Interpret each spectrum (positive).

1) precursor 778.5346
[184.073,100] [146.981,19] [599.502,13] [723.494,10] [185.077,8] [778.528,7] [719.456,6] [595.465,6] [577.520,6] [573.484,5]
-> [M+H]+ of PC 36:6, C44H76NO8P. (p = 0.94). RT = 370 s.
Peaks:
- 184.073: C5H15NO4P+
- 573.484: C37H65O4+
- 577.520: C37H69O4+
- 599.502: C39H67O4+
- 723.494: C41H72O8P+ loss of C3H5N
- 778.528: C44H77NO8P+ precursor

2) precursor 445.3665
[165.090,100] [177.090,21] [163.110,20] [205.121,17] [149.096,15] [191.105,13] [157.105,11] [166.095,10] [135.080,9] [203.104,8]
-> The ion is C29H49O3+. (p = 1.00). RT = 365 s.
Peaks:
- 135.080: C9H11O+
- 149.096: C10H13O+
- 165.090: C10H13O2+
- 177.090: C11H13O2+
- 191.105: C12H15O2+
- 205.121: C13H17O2+

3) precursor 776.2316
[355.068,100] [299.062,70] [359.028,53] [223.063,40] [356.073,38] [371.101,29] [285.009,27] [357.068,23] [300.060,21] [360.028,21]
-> Unassigned. RT = 454 s

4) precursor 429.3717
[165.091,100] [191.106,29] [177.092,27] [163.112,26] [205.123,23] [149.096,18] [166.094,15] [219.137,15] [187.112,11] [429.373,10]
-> The ion is C29H49O2+. Class: Prenol lipids. (p = 0.98). RT = 465 s.
Peaks:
- 149.096: C10H13O+
- 163.112: C11H15O+
- 165.091: C10H13O2+
- 177.092: C11H13O2+
- 187.112: C13H15O+
- 191.106: C12H15O2+
- 205.123: C13H17O2+
- 219.137: C14H19O2+
- 429.373: C29H49O2+ precursor

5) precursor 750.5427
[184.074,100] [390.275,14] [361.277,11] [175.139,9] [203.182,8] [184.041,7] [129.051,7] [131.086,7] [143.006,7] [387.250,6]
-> Tentative composition C43H77NO7P+. Class: Glycerophospholipids. (p = 0.76). RT = 413 s.
Peaks:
- 131.086: C10H11+
- 184.074: C5H15NO4P+
- 361.277: C26H35N+•
- 390.275: C20H41NO4P+

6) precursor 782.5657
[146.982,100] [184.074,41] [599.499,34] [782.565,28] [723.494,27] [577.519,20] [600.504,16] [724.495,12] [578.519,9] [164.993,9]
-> Ion C42H82NNaO8P+, likely [M+Na]+ of C42H82NO8P; structure open. (p = 0.96). RT = 377 s.
Peaks:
- 146.982: C2H5NaO4P+
- 164.993: C2H7NaO5P+
- 723.494: C39H73NaO8P+ loss of C3H9N
- 782.565: C42H82NNaO8P+ precursor

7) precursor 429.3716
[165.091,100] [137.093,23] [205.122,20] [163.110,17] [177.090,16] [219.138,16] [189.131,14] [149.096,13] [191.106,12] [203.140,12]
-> The ion is C29H49O2+. (p = 0.97). RT = 407 s.
Peaks:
- 149.096: C10H13O+
- 165.091: C10H13O2+
- 177.090: C11H13O2+
- 191.106: C12H15O2+
- 205.122: C13H17O2+
- 219.138: C14H19O2+

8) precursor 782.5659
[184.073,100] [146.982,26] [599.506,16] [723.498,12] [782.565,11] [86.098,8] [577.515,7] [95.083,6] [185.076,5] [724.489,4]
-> The ion is C42H82NNaO8P+. Class: Glycerophospholipids. (p = 0.97). RT = 348 s.
Peaks:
- 146.982: C2H5NaO4P+
- 599.506: C39H67O4+
- 724.489: C38H72NNaO8P+ loss of C4H10
- 782.565: C42H82NNaO8P+ precursor

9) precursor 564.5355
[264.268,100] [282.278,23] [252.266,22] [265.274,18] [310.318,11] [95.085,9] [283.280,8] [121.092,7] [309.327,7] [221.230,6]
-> Head-group and chain ions give ceramide: Cer 18:1;O2/18:1, C36H69NO3, [M+H]+. Double-bond positions are not determined. RT = 466 s.
Peaks:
- 95.085: C7H11+
- 264.268: C18H34N+
- 282.278: C18H36NO+

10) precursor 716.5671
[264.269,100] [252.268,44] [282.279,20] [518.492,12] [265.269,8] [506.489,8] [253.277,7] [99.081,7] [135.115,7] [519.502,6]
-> Ion C40H78NO9+, likely [M+H]+ of C40H77NO9; structure open. (p = 0.93). RT = 447 s.
Peaks:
- 99.081: C6H11O+
- 252.268: C17H34N+
- 264.269: C18H34N+
- 282.279: C18H36NO+
- 506.489: C33H64NO2+
- 518.492: C34H64NO2+

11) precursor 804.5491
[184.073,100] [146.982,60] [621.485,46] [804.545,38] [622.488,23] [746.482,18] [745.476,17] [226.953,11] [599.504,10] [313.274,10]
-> The ion is C44H80NNaO8P+. Class: Glycerophospholipids. (p = 0.98). RT = 480 s.
Peaks:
- 146.982: C2H5NaO4P+
- 313.274: C19H37O3+
- 599.504: C39H67O4+
- 745.476: C41H71NaO8P+ loss of C3H9N
- 746.482: C41H72NaO8P+•
- 804.545: C44H80NNaO8P+ precursor

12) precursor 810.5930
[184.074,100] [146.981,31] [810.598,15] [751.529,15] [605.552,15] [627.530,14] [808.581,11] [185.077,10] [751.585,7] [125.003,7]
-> The ion is C44H86NNaO8P+. Class: Glycerophospholipids. (p = 0.95). RT = 340 s.
Peaks:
- 146.981: C2H5NaO4P+
- 810.598: C44H86NNaO8P+ precursor

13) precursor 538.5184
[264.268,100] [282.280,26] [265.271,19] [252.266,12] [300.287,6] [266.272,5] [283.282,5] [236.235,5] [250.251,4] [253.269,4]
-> Lipid: Cer 18:1;O2/16:0 (C34H67NO3, [M+H]+). RT = 459 s.
Peaks:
- 236.235: C16H30N+
- 264.268: C18H34N+
- 282.280: C18H36NO+
- 300.287: C18H38NO2+

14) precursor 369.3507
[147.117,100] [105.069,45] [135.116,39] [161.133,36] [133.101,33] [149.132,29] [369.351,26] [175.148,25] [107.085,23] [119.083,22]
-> The ion is C27H45+. Class: Steroids and steroid derivatives. (p = 1.00). RT = 410 s.
Peaks:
- 105.069: C8H9+
- 107.085: C8H11+
- 133.101: C10H13+
- 135.116: C10H15+
- 147.117: C11H15+
- 149.132: C11H17+
- 161.133: C12H17+
- 175.148: C13H19+
- 369.351: C27H45+ precursor

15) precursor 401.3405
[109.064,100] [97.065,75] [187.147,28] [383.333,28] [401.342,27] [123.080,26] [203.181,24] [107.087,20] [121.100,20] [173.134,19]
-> Ion C27H45O2+, likely [M+H]+ of C27H44O2; structure open. (p = 0.98). RT = 345 s.
Candidates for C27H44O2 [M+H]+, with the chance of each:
- 0.09 CC(C)CC(O)CC(C)C1CCC2C3CCC4=CC(=O)CCC4(C)C3CCC12C
- 0.05 CC(C)CCC(O)C(C)C1CCC2C3CCC4=CC(=O)CCC4(C)C3CCC12C
- 0.04 CC(C)CCCC(C)C1(O)CCC2C3CCC4=CC(=O)CCC4(C)C3CCC21C
- 0.82 none of these
Peaks:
- 97.065: C6H9O+
- 109.064: C7H9O+
- 121.100: C9H13+
- 123.080: C8H11O+
- 187.147: C14H19+
- 401.342: C27H45O2+ precursor

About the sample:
Sample origin: Mus musculus
Instrument: impact
Genotype: ApoE knockout
Material: feces
Title: ApoE-Knockout Mice Hypoxia Antibiotics
Keywords: Fecal, Mouse, Hypoxia
